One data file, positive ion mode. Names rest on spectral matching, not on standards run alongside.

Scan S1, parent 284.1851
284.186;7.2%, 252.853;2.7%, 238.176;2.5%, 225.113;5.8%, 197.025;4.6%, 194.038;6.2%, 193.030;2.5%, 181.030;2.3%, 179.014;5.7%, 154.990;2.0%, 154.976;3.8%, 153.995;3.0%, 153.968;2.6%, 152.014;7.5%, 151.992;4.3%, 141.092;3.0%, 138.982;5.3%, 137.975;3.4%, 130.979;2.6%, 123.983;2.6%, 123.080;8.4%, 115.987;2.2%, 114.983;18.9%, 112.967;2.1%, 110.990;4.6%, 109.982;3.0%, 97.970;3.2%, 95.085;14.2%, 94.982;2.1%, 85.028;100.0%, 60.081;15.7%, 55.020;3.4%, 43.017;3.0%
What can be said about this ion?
Ion formula C15H26NO4+; adduct and structure open. Likely class: Fatty Acyls. Confidence 0.98.
Peak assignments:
  60.081 = C3H10N+
  85.028 = C4H5O2+
  95.085 = C7H11+
  123.080 = C8H11O+
  284.186 = C15H26NO4+ precursor

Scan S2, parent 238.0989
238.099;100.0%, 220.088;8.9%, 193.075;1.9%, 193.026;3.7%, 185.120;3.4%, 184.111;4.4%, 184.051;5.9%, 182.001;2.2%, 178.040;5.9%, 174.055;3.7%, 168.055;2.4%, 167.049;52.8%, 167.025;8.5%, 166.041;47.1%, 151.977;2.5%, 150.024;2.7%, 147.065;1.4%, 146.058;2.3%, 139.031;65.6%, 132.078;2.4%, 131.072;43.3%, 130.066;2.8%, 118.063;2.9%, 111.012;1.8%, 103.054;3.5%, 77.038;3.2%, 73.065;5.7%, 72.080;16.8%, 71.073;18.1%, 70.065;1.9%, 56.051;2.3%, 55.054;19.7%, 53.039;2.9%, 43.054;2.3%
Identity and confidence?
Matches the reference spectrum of Radafaxine. Formula C13H18ClNO2, ion [M+H-H2O]+, structure CC1NC(C)(C)COC1(O)c1cccc(Cl)c1. The spectrum does not separate it from hydroxybupropion (CC(NC(C)(C)CO)C(=O)c1cccc(Cl)c1). Belongs to Organoheterocyclic compounds / Oxazinanes.
Peak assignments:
  55.054 = C4H7+
  70.065 = C4H8N+
  72.080 = C4H10N+
  103.054 = C8H7+
  131.072 = C9H9N+•
  139.031 = C8H8Cl+
  166.041 = C9H9ClN+
  167.025 = C9H8ClO+
  167.049 = C9H10ClN+•
  184.051 = C9H11ClNO+
  220.088 = C13H15ClN+
  238.099 = C13H17ClNO+ precursor

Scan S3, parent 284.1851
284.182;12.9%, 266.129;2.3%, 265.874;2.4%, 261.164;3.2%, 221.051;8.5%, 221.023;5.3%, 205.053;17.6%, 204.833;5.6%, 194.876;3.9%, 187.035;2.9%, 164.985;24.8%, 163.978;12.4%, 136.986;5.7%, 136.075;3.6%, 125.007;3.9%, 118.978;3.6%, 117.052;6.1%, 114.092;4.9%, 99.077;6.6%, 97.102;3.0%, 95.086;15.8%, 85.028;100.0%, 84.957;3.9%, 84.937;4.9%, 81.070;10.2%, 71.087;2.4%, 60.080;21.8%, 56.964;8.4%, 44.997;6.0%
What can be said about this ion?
Ion formula C15H26NO4+; adduct and structure open. Likely class: Fatty Acyls. Confidence 0.94.
Peak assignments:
  44.997 = CHO2+
  60.080 = C3H10N+
  81.070 = C6H9+
  85.028 = C4H5O2+
  95.086 = C7H11+
  114.092 = C6H12NO+
  284.182 = C15H26NO4+ precursor

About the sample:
Source: Homo sapiens
Instrument: 6545 Q-TOF LC/MS
Data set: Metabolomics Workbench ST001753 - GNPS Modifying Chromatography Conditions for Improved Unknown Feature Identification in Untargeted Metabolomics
